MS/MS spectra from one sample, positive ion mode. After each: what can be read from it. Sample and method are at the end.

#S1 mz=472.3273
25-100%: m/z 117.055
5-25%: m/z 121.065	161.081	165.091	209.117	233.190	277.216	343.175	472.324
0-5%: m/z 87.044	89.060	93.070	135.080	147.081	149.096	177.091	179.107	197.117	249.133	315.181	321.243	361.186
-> Ion C25H46NO7+, likely [M+NH4]+ of C25H42O7; structure open. Elutes at 11.1 min.
Ranked candidates for C25H42O7 [M+NH4]+: COC(=O)COCCOCCOCCOCCOc1ccc(C(C)(C)CC(C)(C)C)cc1 (in silico) (0.21) | CCCCCCCCc1ccc(OCCOCCOCCOCCOCC(=O)OC)cc1 (0.04) | not listed (0.75)
Assigned peaks: 117.055 = C5H9O3+ | 121.065 = C8H9O+ | 147.081 = C10H11O+ | 161.081 = C7H13O4+ | 165.091 = C10H13O2+ | 209.117 = C12H17O3+ | 233.190 = C16H25O+ | 277.216 = C18H29O2+ | 343.175 = C17H27O7+ | 472.324 = precursor

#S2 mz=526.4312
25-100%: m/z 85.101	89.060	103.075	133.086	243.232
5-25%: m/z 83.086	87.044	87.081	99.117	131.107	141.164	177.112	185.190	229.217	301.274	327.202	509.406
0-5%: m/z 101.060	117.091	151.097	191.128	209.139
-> Ion C27H60NO8+, likely [M+NH4]+ of C27H56O8; structure open. Likely class: Organooxygen compounds. Elutes at 11.0 min.
Ranked candidates for C27H56O8 [M+NH4]+: CCCCCCCCCCOCCOCCOCCOCCOCCOCCOCCOC(C)C (0.12) | not listed (0.88)
Assigned peaks: 83.086 = C6H11+ | 85.101 = C6H13+ | 87.044 = C4H7O2+ | 87.081 = C5H11O+ | 99.117 = C7H15+ | 103.075 = C5H11O2+ | 117.091 = C6H13O2+ | 131.107 = C7H15O2+ | 141.164 = C10H21+ | 151.097 = C6H15O4+ | 185.190 = C12H25O+ | 191.128 = C9H19O4+ | 209.139 = C9H21O5+ | 229.217 = C14H29O2+ | 243.232 = C15H31O2+ | 327.202 = C14H31O8+ | 509.406 = C27H57O8+ (NH3 lost)

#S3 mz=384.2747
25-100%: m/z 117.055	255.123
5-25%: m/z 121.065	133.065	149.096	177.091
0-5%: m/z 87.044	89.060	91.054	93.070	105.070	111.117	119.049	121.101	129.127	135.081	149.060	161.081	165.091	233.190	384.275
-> Ion formula C21H38NO5+; adduct and structure open. Elutes at 11.1 min.
Assigned peaks: 117.055 = C5H9O3+ | 121.065 = C8H9O+ | 133.065 = C9H9O+ | 149.096 = C10H13O+ | 177.091 = C11H13O2+ | 255.123 = C13H19O5+ | 384.275 = precursor

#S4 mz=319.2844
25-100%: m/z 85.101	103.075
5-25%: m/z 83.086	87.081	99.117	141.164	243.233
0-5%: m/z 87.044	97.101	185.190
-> Ion formula C18H39O4+; adduct and structure open. Elutes at 10.9 min.
Assigned peaks: 83.086 = C6H11+ | 85.101 = C6H13+ | 87.081 = C5H11O+ | 99.117 = C7H15+ | 103.075 = C5H11O2+ | 141.164 = C10H21+ | 185.190 = C12H25O+ | 243.233 = C15H31O2+ (C3H8O2 lost)

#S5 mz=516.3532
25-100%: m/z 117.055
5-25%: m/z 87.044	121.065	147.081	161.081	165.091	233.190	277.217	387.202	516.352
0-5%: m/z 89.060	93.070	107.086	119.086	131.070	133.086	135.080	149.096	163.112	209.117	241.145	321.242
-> Ion C27H50NO8+, likely [M+NH4]+ of C27H46O8; structure open. Elutes at 11.1 min.
Ranked candidates for C27H46O8 [M+NH4]+: COC(=O)COCCOCCOCCOCCOCCOc1ccc(C(C)(C)CC(C)(C)C)cc1 (in silico) (0.23) | not listed (0.77)
Assigned peaks: 87.044 = C4H7O2+ | 117.055 = C5H9O3+ | 121.065 = C8H9O+ | 147.081 = C10H11O+ | 161.081 = C7H13O4+ | 165.091 = C10H13O2+ | 209.117 = C12H17O3+ | 233.190 = C16H25O+ | 277.217 = C18H29O2+ | 387.202 = C19H31O8+ | 516.352 = precursor

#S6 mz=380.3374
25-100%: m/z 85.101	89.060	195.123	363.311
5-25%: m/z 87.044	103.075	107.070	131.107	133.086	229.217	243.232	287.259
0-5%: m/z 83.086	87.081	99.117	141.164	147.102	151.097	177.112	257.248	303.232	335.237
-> 3,6,9,12-Tetraoxatetracosan-1-ol, CCCCCCCCCCCCOCCOCCOCCOCCO or a close isomer (C20H42O5, [M+NH4]+). Elutes at 11.1 min.
Ranked candidates for C20H42O5 [M+NH4]+: 3,6,9,12-Tetraoxatetracosan-1-ol, CCCCCCCCCCCCOCCOCCOCCOCCO (0.32) | CCCCCCCCCCOCCOCCOCC(C)OCC(C)O (in silico) (0.07) | not listed (0.61)
Assigned peaks: 83.086 = C6H11+ | 85.101 = C6H13+ | 87.044 = C4H7O2+ | 103.075 = C5H11O2+ | 107.070 = C4H11O3+ | 131.107 = C7H15O2+ | 195.123 = C8H19O5+ | 287.259 = C17H35O3+ (C3H11NO2 lost) | 363.311 = C20H43O5+ (NH3 lost)

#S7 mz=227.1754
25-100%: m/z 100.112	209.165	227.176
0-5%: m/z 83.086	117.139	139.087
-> Ion formula C12H23N2O2+; adduct and structure open. Elutes at 11.0 min.
Assigned peaks: 83.086 = C6H11+ | 100.112 = C6H14N+ | 209.165 = C12H21N2O+ (H2O lost) | 227.176 = precursor

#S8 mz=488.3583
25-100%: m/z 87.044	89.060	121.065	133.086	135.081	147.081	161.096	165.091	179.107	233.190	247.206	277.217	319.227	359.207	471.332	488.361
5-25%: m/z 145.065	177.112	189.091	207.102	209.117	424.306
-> Ion formula C26H50NO7+; adduct and structure open. Elutes at 11.0 min.
Assigned peaks: 87.044 = C4H7O2+ | 121.065 = C8H9O+ | 135.081 = C9H11O+ | 145.065 = C10H9O+ | 147.081 = C10H11O+ | 161.096 = C11H13O+ | 165.091 = C10H13O2+ | 179.107 = C11H15O2+ | 189.091 = C12H13O2+ | 207.102 = C12H15O3+ | 209.117 = C12H17O3+ | 233.190 = C16H25O+ | 247.206 = C17H27O+ | 359.207 = C18H31O7+ | 424.306 = C24H42NO5+ (C2H8O2 lost) | 471.332 = C26H47O7+ (NH3 lost) | 488.361 = precursor

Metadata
Source given for the study: environmental samples
Mass spectrometer: Q Exactive
Study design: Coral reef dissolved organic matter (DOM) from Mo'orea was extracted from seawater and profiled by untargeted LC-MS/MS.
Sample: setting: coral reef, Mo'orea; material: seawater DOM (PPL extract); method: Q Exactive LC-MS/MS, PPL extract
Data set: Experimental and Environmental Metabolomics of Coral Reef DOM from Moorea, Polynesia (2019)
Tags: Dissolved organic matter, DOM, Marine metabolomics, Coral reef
